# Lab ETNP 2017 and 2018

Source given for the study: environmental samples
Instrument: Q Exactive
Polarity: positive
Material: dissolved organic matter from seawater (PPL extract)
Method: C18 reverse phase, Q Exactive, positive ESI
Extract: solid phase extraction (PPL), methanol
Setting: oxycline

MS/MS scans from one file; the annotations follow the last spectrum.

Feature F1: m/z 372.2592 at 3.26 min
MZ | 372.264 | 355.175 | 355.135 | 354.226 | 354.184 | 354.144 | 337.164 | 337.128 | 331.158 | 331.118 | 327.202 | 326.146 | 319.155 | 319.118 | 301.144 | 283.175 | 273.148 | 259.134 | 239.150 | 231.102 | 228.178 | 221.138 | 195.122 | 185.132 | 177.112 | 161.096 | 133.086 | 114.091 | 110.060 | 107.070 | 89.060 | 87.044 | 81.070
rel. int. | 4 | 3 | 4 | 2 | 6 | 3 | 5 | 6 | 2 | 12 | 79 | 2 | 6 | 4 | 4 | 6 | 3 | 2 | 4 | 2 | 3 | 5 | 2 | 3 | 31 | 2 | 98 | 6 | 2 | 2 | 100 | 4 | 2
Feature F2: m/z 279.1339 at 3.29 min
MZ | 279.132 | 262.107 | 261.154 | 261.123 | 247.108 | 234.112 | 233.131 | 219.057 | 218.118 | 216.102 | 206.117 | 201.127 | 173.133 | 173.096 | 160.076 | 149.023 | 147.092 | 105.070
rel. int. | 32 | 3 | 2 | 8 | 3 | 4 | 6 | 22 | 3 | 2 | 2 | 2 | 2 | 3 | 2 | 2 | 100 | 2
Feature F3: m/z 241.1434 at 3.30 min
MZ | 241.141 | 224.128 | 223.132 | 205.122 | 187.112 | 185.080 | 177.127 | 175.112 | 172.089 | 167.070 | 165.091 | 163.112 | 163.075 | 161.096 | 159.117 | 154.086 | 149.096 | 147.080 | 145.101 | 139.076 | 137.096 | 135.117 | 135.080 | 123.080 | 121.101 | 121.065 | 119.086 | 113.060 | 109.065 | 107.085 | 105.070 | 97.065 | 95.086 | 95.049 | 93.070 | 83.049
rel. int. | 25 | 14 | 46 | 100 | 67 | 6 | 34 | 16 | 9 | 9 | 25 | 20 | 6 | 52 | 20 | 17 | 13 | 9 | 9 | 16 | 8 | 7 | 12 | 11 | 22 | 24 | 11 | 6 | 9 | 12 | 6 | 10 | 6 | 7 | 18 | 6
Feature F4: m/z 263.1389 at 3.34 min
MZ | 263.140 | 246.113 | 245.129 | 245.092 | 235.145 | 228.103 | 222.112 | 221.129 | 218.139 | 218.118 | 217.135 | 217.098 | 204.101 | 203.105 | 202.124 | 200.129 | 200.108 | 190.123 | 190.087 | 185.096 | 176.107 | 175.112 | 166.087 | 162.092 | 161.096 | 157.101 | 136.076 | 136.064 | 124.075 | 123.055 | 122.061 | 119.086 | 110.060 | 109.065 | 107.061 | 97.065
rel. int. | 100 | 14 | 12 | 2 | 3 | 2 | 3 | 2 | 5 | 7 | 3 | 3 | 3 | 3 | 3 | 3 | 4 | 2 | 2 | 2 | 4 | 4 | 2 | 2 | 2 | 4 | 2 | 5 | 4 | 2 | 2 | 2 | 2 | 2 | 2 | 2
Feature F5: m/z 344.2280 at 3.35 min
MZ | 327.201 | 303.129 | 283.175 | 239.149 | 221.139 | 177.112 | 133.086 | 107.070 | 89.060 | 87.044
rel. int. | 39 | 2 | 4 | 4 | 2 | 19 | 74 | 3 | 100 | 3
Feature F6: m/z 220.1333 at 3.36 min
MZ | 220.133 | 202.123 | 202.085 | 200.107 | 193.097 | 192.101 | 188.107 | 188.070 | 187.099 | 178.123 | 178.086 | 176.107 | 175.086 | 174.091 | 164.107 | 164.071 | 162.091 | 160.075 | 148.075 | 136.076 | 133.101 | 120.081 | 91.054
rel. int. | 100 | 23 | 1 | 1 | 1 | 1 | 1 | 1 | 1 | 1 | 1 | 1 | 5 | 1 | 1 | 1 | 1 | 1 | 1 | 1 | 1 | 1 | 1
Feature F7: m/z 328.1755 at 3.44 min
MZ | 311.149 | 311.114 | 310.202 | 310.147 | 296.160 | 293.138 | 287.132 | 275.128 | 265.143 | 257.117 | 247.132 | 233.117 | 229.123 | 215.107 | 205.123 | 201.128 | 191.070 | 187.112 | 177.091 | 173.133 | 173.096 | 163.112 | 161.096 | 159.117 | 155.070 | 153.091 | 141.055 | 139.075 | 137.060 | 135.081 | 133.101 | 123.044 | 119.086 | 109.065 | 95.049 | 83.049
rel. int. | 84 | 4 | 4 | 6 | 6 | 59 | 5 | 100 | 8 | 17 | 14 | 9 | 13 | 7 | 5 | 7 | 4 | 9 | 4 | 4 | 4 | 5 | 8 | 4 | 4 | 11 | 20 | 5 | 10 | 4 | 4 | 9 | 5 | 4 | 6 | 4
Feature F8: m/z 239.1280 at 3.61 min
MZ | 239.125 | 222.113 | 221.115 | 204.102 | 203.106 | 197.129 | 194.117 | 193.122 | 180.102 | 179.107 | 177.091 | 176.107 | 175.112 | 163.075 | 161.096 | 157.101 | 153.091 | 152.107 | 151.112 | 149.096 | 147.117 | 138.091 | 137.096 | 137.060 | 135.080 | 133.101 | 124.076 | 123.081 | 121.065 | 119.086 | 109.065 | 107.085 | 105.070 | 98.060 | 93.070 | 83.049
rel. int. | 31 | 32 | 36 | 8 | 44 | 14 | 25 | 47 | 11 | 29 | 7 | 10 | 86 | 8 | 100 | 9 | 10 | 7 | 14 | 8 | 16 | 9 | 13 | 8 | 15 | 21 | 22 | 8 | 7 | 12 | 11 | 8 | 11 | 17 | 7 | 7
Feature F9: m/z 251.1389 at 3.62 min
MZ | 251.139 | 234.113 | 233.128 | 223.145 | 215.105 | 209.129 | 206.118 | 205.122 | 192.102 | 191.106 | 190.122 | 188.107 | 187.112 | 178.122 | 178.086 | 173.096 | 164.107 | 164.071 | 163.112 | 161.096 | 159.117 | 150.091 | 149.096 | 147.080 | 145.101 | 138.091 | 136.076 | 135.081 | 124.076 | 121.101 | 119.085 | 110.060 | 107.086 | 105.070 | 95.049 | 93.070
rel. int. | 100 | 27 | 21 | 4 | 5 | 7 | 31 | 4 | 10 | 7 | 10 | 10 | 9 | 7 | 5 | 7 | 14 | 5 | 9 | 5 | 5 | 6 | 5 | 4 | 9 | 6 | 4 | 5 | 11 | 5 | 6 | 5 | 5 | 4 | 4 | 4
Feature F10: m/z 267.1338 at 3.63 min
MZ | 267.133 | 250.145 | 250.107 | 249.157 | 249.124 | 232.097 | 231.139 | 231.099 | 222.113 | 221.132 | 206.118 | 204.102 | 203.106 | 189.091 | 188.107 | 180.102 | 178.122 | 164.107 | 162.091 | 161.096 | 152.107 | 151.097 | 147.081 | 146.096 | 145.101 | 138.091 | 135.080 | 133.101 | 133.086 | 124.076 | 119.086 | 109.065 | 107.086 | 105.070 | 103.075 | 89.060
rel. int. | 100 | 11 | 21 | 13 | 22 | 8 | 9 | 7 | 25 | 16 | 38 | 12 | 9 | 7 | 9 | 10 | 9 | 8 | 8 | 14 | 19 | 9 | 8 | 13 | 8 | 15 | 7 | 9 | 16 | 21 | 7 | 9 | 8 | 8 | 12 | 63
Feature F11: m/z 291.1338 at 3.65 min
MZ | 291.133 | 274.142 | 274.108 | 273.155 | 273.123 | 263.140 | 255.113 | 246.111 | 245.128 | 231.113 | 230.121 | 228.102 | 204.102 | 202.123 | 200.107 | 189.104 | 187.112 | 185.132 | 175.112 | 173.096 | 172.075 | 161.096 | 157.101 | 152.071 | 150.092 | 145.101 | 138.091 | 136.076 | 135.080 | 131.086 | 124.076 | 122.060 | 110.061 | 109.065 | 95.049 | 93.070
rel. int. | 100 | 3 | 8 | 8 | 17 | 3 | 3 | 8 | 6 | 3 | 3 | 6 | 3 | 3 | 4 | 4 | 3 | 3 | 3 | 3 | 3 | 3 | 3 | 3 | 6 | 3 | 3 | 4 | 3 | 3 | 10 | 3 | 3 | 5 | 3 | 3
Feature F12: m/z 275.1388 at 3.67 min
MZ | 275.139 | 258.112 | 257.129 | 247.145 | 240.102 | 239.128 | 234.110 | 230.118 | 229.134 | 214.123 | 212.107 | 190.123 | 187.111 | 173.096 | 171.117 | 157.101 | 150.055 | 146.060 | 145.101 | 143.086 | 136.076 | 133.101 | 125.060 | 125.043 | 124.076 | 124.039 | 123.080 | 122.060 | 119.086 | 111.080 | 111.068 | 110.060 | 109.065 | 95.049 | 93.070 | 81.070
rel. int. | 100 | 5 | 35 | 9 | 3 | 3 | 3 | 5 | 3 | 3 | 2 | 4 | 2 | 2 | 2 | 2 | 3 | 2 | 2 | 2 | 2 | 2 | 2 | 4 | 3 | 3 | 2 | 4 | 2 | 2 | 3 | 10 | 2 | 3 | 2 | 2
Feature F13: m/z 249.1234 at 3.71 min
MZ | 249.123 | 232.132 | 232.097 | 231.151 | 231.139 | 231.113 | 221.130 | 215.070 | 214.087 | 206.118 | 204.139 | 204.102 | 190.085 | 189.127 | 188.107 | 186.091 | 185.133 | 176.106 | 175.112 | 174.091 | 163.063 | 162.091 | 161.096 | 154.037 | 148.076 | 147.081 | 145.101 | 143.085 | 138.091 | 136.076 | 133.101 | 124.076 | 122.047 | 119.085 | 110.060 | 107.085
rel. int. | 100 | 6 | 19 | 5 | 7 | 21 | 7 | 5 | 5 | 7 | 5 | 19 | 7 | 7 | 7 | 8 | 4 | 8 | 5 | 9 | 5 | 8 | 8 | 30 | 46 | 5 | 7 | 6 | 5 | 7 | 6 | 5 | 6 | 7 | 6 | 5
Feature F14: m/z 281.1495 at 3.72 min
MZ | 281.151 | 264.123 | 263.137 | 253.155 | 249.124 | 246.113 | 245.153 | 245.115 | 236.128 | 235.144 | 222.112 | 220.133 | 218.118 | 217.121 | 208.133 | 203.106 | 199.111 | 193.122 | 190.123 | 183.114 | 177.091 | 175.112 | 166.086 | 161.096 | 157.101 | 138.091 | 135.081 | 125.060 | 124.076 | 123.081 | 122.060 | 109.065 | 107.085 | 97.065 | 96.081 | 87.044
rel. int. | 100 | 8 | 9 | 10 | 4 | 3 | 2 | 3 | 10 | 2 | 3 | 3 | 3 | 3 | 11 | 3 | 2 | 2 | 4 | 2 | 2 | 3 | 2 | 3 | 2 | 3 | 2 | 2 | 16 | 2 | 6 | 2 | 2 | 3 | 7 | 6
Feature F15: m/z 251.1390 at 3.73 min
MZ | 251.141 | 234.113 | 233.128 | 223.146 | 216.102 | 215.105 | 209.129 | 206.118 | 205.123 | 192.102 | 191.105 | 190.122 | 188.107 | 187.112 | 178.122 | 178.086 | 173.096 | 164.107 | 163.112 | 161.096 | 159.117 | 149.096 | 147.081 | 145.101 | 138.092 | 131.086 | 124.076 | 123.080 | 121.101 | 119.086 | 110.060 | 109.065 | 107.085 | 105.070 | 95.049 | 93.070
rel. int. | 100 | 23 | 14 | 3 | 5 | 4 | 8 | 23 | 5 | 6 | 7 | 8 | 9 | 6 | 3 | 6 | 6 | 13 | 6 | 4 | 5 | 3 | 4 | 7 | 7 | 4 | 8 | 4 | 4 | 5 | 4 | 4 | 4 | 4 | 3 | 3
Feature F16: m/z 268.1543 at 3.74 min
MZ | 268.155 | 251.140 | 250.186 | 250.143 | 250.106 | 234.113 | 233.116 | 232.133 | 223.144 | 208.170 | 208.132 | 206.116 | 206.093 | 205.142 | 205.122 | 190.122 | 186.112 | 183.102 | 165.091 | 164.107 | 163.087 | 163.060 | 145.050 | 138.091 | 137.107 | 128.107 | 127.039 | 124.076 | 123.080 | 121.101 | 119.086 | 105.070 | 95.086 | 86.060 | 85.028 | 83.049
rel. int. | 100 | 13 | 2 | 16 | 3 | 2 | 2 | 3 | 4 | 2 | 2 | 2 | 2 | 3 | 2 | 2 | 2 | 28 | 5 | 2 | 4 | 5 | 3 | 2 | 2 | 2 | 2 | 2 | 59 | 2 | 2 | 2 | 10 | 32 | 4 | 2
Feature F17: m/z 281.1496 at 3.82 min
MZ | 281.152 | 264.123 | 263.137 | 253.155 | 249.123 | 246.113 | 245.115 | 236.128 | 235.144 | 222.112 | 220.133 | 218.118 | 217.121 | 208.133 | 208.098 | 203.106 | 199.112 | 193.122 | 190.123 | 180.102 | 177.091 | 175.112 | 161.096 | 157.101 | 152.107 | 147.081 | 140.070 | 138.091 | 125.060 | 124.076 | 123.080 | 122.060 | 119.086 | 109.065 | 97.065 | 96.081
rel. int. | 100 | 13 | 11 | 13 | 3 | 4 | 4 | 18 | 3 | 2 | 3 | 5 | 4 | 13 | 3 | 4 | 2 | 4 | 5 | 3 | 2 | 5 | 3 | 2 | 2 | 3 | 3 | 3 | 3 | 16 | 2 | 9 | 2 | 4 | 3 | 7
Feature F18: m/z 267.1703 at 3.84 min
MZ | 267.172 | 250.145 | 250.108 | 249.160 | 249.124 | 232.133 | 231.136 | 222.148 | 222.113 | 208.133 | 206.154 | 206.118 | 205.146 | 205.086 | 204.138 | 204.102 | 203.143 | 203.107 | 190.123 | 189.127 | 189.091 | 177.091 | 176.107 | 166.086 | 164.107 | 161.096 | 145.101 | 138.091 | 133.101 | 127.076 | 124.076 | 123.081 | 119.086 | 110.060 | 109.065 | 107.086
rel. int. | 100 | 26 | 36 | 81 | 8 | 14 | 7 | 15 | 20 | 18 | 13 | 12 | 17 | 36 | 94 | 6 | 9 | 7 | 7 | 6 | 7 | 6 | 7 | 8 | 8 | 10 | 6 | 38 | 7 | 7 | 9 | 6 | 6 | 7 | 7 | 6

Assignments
F1 (372.2592): Ion C16H38NO8+, likely [M+NH4]+ of C16H34O8; structure open.
Peak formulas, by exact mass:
- 87.044: C4H7O2+
- 89.060: C4H9O2+
- 133.086: C6H13O3+
- 177.112: C8H17O4+
- 239.150: C10H23O6+
- 283.175: C12H27O7+ (loss of C4H11NO)
- 327.202: C14H31O8+ (loss of C2H7N)
- 372.264: precursor
Chance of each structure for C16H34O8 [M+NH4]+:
- 0.20 CCOCCOCCOCCOCCOCCOCCOCCO
- 0.80 other
F2 (279.1339): Ion C14H19N2O4+, likely [M+H]+ of C14H18N2O4; structure open.
Peak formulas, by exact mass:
- 147.092: C9H11N2+
- 261.123: C14H17N2O3+ (loss of H2O)
- 279.132: precursor
Chance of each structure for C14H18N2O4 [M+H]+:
- 0.51 alpha-ribazole, Cc1cc2ncn(C3OC(CO)C(O)C3O)c2cc1C
- 0.49 other
F3 (241.1434): Ion C13H21O4+, likely [M+H]+ of C13H20O4; structure open. (p = 0.98).
Peak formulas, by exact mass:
- 83.049: C5H7O+
- 93.070: C7H9+
- 95.049: C6H7O+
- 95.086: C7H11+
- 97.065: C6H9O+
- 105.070: C8H9+
- 107.085: C8H11+
- 109.065: C7H9O+
- 113.060: C6H9O2+
- 119.086: C9H11+
- 121.065: C8H9O+
- 121.101: C9H13+
- 123.080: C8H11O+
- 135.080: C9H11O+
- 135.117: C10H15+
- 137.096: C9H13O+
- 139.076: C8H11O2+
- 145.101: C11H13+ (loss of C2H8O4)
- 147.080: C10H11O+ (loss of C3H10O3)
- 149.096: C10H13O+ (loss of C3H8O3)
- 159.117: C12H15+ (loss of CH6O4)
- 161.096: C11H13O+ (loss of C2H8O3)
- 163.075: C10H11O2+ (loss of C3H10O2)
- 163.112: C11H15O+ (loss of C2H6O3)
- 165.091: C10H13O2+ (loss of C3H8O2)
- 167.070: C9H11O3+ (loss of C4H10O)
- 175.112: C12H15O+ (loss of CH6O3)
- 177.127: C12H17O+ (loss of CH2O2 + H2O)
- 185.080: C9H13O4+ (loss of C4H8)
- 187.112: C13H15O+ (loss of 3 H2O)
- 205.122: C13H17O2+ (loss of 2 H2O)
- 223.132: C13H19O3+ (loss of H2O)
F4 (263.1389): The ion is C14H19N2O3+. (p = 0.99).
Peak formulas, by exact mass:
- 97.065: C6H9O+
- 107.061: C6H7N2+
- 109.065: C7H9O+
- 110.060: C6H8NO+
- 119.086: C9H11+
- 122.061: C7H8NO+
- 123.055: C6H7N2O+
- 124.075: C7H10NO+
- 136.064: C7H8N2O+•
- 136.076: C8H10NO+
- 157.101: C12H13+
- 161.096: C11H13O+
- 162.092: C10H12NO+
- 166.087: C9H12NO2+ (loss of C5H7NO)
- 175.112: C12H15O+ (loss of C2H4N2O2)
- 176.107: C11H14NO+ (loss of C3H5NO2)
- 185.096: C13H13O+ (loss of CH6N2O2)
- 190.087: C11H12NO2+ (loss of C3H7NO)
- 190.123: C12H16NO+ (loss of C2H3NO2)
- 200.108: C13H14NO+ (loss of CH5NO2)
- 204.101: C12H14NO2+ (loss of C2H5NO)
- 217.098: C12H13N2O2+ (loss of C2H6O)
- 218.118: C13H16NO2+ (loss of CH3NO)
- 221.129: C12H17N2O2+ (loss of C2H2O)
- 222.112: C12H16NO3+ (loss of C2H3N)
- 228.103: C14H14NO2+ (loss of H2O + NH3)
- 235.145: C13H19N2O2+ (loss of CO)
- 245.129: C14H17N2O2+ (loss of H2O)
- 246.113: C14H16NO3+ (loss of NH3)
- 263.140: precursor
F5 (344.2280): [M+NH4]+ of C14H30O8: heptaethylene glycol, OCCOCCOCCOCCOCCOCCOCCO. (p = 0.96).
Peak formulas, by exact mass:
- 89.060: C4H9O2+ from *CCOCCO
- 133.086: C6H13O3+ from *CCOCCOCCO
- 177.112: C8H17O4+ from *CCOCCOCCOCCO
- 239.149: C10H23O6+ from *OCCOCCOCCOCCOCCO
- 327.201: C14H31O8+ (loss of NH3)
Chance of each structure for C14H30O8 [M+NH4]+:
- 0.96 heptaethylene glycol, OCCOCCOCCOCCOCCOCCOCCO
- 0.04 other
F6 (220.1333): The ion is C13H18NO2+. (p = 0.99).
Peak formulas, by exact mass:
- 164.071: C9H10NO2+ (loss of C4H8)
- 176.107: C11H14NO+ (loss of C2H4O)
- 178.086: C10H12NO2+ (loss of C3H6)
- 202.123: C13H16NO+ (loss of H2O)
- 220.133: precursor
F7 (328.1755): Ion C16H26NO6+, likely [M+NH4]+ of C16H22O6; structure open. (p = 0.99).
Peak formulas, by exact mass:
- 95.049: C6H7O+
- 109.065: C7H9O+
- 119.086: C9H11+
- 123.044: C7H7O2+
- 133.101: C10H13+
- 135.081: C9H11O+
- 137.060: C8H9O2+
- 139.075: C8H11O2+
- 141.055: C7H9O3+
- 153.091: C9H13O2+
- 161.096: C11H13O+
- 163.112: C11H15O+
- 173.096: C12H13O+
- 173.133: C13H17+
- 187.112: C13H15O+
- 201.128: C14H17O+
- 205.123: C13H17O2+
- 215.107: C14H15O2+
- 229.123: C15H17O2+ (loss of CH9NO4)
- 233.117: C14H17O3+ (loss of C2H9NO3)
- 247.132: C15H19O3+ (loss of CH7NO3)
- 257.117: C16H17O3+ (loss of H9NO3)
- 265.143: C15H21O4+ (loss of CH5NO2)
- 275.128: C16H19O4+ (loss of 2 H2O + NH3)
- 293.138: C16H21O5+ (loss of H2O + NH3)
- 311.149: C16H23O6+ (loss of NH3)
F8 (239.1280): The ion is C13H19O4+. (p = 1.00).
Peak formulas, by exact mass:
- 83.049: C5H7O+
- 93.070: C7H9+
- 105.070: C8H9+
- 107.085: C8H11+
- 109.065: C7H9O+
- 119.086: C9H11+
- 121.065: C8H9O+
- 123.081: C8H11O+
- 133.101: C10H13+
- 135.080: C9H11O+
- 137.060: C8H9O2+
- 137.096: C9H13O+
- 147.117: C11H15+ (loss of C2H4O4)
- 149.096: C10H13O+ (loss of C3H6O3)
- 151.112: C10H15O+ (loss of C3H4O3)
- 153.091: C9H13O2+ (loss of C4H6O2)
- 157.101: C12H13+ (loss of CH6O4)
- 161.096: C11H13O+ (loss of C2H6O3)
- 163.075: C10H11O2+ (loss of C3H8O2)
- 175.112: C12H15O+ (loss of CH2O2 + H2O)
- 177.091: C11H13O2+ (loss of C2H6O2)
- 179.107: C11H15O2+ (loss of C2H4O2)
- 193.122: C12H17O2+ (loss of CH2O2)
- 203.106: C13H15O2+ (loss of 2 H2O)
F9 (251.1389): Ion C13H19N2O3+, likely [M+H]+ of C13H18N2O3; structure open.
Peak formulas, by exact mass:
- 93.070: C7H9+
- 95.049: C6H7O+
- 105.070: C8H9+
- 107.086: C8H11+
- 110.060: C6H8NO+
- 119.085: C9H11+
- 121.101: C9H13+
- 124.076: C7H10NO+
- 135.081: C9H11O+
- 136.076: C8H10NO+
- 138.091: C8H12NO+
- 145.101: C11H13+
- 147.080: C10H11O+
- 149.096: C10H13O+
- 150.091: C9H12NO+
- 159.117: C12H15+ (loss of CH4N2O3)
- 161.096: C11H13O+ (loss of C2H6N2O2)
- 163.112: C11H15O+ (loss of C2H4N2O2)
- 164.071: C9H10NO2+ (loss of C4H9NO)
- 164.107: C10H14NO+ (loss of C3H5NO2)
- 173.096: C12H13O+ (loss of CH6N2O2)
- 178.086: C10H12NO2+ (loss of C3H7NO)
- 178.122: C11H16NO+ (loss of C2H3NO2)
- 188.107: C12H14NO+ (loss of CH5NO2)
- 190.122: C12H16NO+ (loss of CH3NO2)
- 191.106: C12H15O2+ (loss of CH4N2O)
- 192.102: C11H14NO2+ (loss of C2H5NO)
- 206.118: C12H16NO2+ (loss of CH3NO)
- 209.129: C11H17N2O2+ (loss of C2H2O)
- 223.145: C12H19N2O2+ (loss of CO)
- 233.128: C13H17N2O2+ (loss of H2O)
- 234.113: C13H16NO3+ (loss of NH3)
- 251.139: precursor
F10 (267.1338): Tentative composition C13H19N2O4+.
Peak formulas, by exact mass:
- 89.060: C4H9O2+
- 103.075: C5H11O2+
- 105.070: C8H9+
- 107.086: C8H11+
- 109.065: C7H9O+
- 119.086: C9H11+
- 124.076: C7H10NO+
- 133.086: C6H13O3+
- 133.101: C10H13+
- 135.080: C9H11O+
- 138.091: C8H12NO+
- 145.101: C11H13+
- 146.096: C10H12N+
- 147.081: C10H11O+
- 151.097: C6H15O4+
- 152.107: C9H14NO+
- 161.096: C11H13O+
- 162.091: C10H12NO+
- 164.107: C10H14NO+
- 178.122: C11H16NO+ (loss of C2H3NO3)
- 180.102: C10H14NO2+ (loss of C3H5NO2)
- 188.107: C12H14NO+ (loss of CH5NO3)
- 189.091: C12H13O2+ (loss of CH6N2O2)
- 204.102: C12H14NO2+ (loss of CH5NO2)
- 206.118: C12H16NO2+ (loss of CH3NO2)
- 222.113: C12H16NO3+ (loss of CH3NO)
- 232.097: C13H14NO3+ (loss of H2O + NH3)
- 249.124: C13H17N2O3+ (loss of H2O)
- 250.107: C13H16NO4+ (loss of NH3)
- 267.133: precursor
F11 (291.1338): The ion is C15H19N2O4+. (p = 0.99).
Peak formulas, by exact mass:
- 93.070: C7H9+
- 95.049: C6H7O+
- 109.065: C7H9O+
- 110.061: C6H8NO+
- 122.060: C7H8NO+
- 124.076: C7H10NO+
- 131.086: C10H11+
- 135.080: C9H11O+
- 136.076: C8H10NO+
- 138.091: C8H12NO+
- 145.101: C11H13+
- 150.092: C9H12NO+
- 152.071: C8H10NO2+
- 157.101: C12H13+
- 161.096: C11H13O+
- 172.075: C11H10NO+
- 173.096: C12H13O+
- 175.112: C12H15O+
- 185.132: C14H17+
- 187.112: C13H15O+
- 200.107: C13H14NO+ (loss of C2H5NO3)
- 202.123: C13H16NO+ (loss of C2H3NO3)
- 204.102: C12H14NO2+ (loss of C3H5NO2)
- 228.102: C14H14NO2+ (loss of CH5NO2)
- 231.113: C13H15N2O2+ (loss of C2H4O2)
- 245.128: C14H17N2O2+ (loss of CH2O2)
- 255.113: C15H15N2O2+ (loss of 2 H2O)
- 263.140: C14H19N2O3+ (loss of CO)
- 273.123: C15H17N2O3+ (loss of H2O)
- 274.108: C15H16NO4+ (loss of NH3)
- 291.133: precursor
F12 (275.1388): The ion is C15H19N2O3+.
Peak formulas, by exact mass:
- 81.070: C6H9+
- 93.070: C7H9+
- 95.049: C6H7O+
- 109.065: C7H9O+
- 110.060: C6H8NO+
- 111.080: C7H11O+
- 119.086: C9H11+
- 122.060: C7H8NO+
- 123.080: C8H11O+
- 124.039: C6H6NO2+
- 124.076: C7H10NO+
- 125.060: C7H9O2+
- 133.101: C10H13+
- 136.076: C8H10NO+
- 143.086: C11H11+
- 145.101: C11H13+
- 146.060: C9H8NO+
- 150.055: C8H8NO2+
- 157.101: C12H13+
- 171.117: C13H15+
- 173.096: C12H13O+
- 187.111: C13H15O+ (loss of C2H4N2O2)
- 190.123: C12H16NO+ (loss of C3H3NO2)
- 212.107: C14H14NO+ (loss of CH5NO2)
- 214.123: C14H16NO+ (loss of CH3NO2)
- 229.134: C14H17N2O+ (loss of CH2O2)
- 230.118: C14H16NO2+ (loss of CH3NO)
- 240.102: C15H14NO2+ (loss of H2O + NH3)
- 247.145: C14H19N2O2+ (loss of CO)
- 257.129: C15H17N2O2+ (loss of H2O)
- 258.112: C15H16NO3+ (loss of NH3)
- 275.139: precursor
F13 (249.1234): The ion is C13H17N2O3+.
Peak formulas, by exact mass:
- 107.085: C8H11+
- 110.060: C6H8NO+
- 119.085: C9H11+
- 122.047: C6H6N2O+•
- 124.076: C7H10NO+
- 133.101: C10H13+
- 136.076: C8H10NO+
- 138.091: C8H12NO+
- 143.085: C11H11+
- 145.101: C11H13+
- 147.081: C10H11O+
- 148.076: C9H10NO+
- 154.037: C6H6N2O3+•
- 161.096: C11H13O+ (loss of C2H4N2O2)
- 162.091: C10H12NO+ (loss of C3H5NO2)
- 163.063: C9H9NO2+•
- 174.091: C11H12NO+ (loss of C2H5NO2)
- 175.112: C12H15O+ (loss of CH2N2O2)
- 176.106: C11H14NO+ (loss of C2H3NO2)
- 186.091: C12H12NO+ (loss of CH5NO2)
- 188.107: C12H14NO+ (loss of CH3NO2)
- 190.085: C11H12NO2+ (loss of C2H5NO)
- 204.102: C12H14NO2+ (loss of CH3NO)
- 206.118: C12H16NO2+ (loss of HNCO)
- 214.087: C13H12NO2+ (loss of H2O + NH3)
- 231.113: C13H15N2O2+ (loss of H2O)
- 232.097: C13H14NO3+ (loss of NH3)
- 249.123: precursor
F14 (281.1495): The ion is C14H21N2O4+.
Peak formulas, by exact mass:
- 87.044: C4H7O2+
- 96.081: C6H10N+
- 97.065: C6H9O+
- 107.085: C8H11+
- 109.065: C7H9O+
- 122.060: C7H8NO+
- 123.081: C8H11O+
- 124.076: C7H10NO+
- 125.060: C7H9O2+
- 135.081: C9H11O+
- 138.091: C8H12NO+
- 157.101: C12H13+
- 161.096: C11H13O+
- 166.086: C9H12NO2+
- 175.112: C12H15O+
- 177.091: C11H13O2+
- 183.114: C9H15N2O2+ (loss of C5H6O2)
- 190.123: C12H16NO+ (loss of C2H5NO3)
- 193.122: C12H17O2+ (loss of C2H4N2O2)
- 203.106: C13H15O2+ (loss of CH6N2O2)
- 208.133: C12H18NO2+ (loss of C2H3NO2)
- 218.118: C13H16NO2+ (loss of CH5NO2)
- 220.133: C13H18NO2+ (loss of CH3NO2)
- 222.112: C12H16NO3+ (loss of C2H5NO)
- 235.144: C13H19N2O2+ (loss of CH2O2)
- 236.128: C13H18NO3+ (loss of CH3NO)
- 246.113: C14H16NO3+ (loss of H2O + NH3)
- 249.124: C13H17N2O3+ (loss of CH4O)
- 253.155: C13H21N2O3+ (loss of CO)
- 264.123: C14H18NO4+ (loss of NH3)
- 281.151: precursor
F15 (251.1390): Unknown.
F16 (268.1543): The ion is C14H22NO4+.
Peak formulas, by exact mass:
- 85.028: C4H5O2+
- 86.060: C4H8NO+
- 95.086: C7H11+
- 123.080: C8H11O+
- 145.050: C6H9O4+
- 165.091: C10H13O2+
- 183.102: C10H15O3+ (loss of C4H7NO)
- 208.132: C12H18NO2+ (loss of C2H4O2)
- 232.133: C14H18NO2+ (loss of 2 H2O)
- 268.155: precursor
F17 (281.1496): Unknown.
F18 (267.1703): The ion is C14H23N2O3+. (p = 1.00).
Peak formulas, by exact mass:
- 107.086: C8H11+
- 109.065: C7H9O+
- 110.060: C6H8NO+
- 119.086: C9H11+
- 123.081: C8H11O+
- 124.076: C7H10NO+
- 127.076: C7H11O2+
- 133.101: C10H13+
- 138.091: C8H12NO+
- 145.101: C11H13+
- 161.096: C11H13O+
- 164.107: C10H14NO+
- 166.086: C9H12NO2+
- 176.107: C11H14NO+ (loss of C3H9NO2)
- 177.091: C11H13O2+ (loss of C3H10N2O)
- 189.091: C12H13O2+ (loss of C2H10N2O)
- 189.127: C13H17O+ (loss of CH6N2O2)
- 190.123: C12H16NO+ (loss of C2H7NO2)
- 203.107: C13H15O2+ (loss of CH8N2O)
- 204.102: C12H14NO2+ (loss of C2H9NO)
- 204.138: C13H18NO+ (loss of CH5NO2)
- 205.146: C13H19NO+•
- 206.118: C12H16NO2+ (loss of C2H7NO)
- 206.154: C13H20NO+ (loss of CH3NO2)
- 208.133: C12H18NO2+ (loss of C2H5NO)
- 222.113: C12H16NO3+ (loss of C2H7N)
- 222.148: C13H20NO2+ (loss of CH3NO)
- 232.133: C14H18NO2+ (loss of H2O + NH3)
- 249.160: C14H21N2O2+ (loss of H2O)
- 250.145: C14H20NO3+ (loss of NH3)
- 267.172: precursor
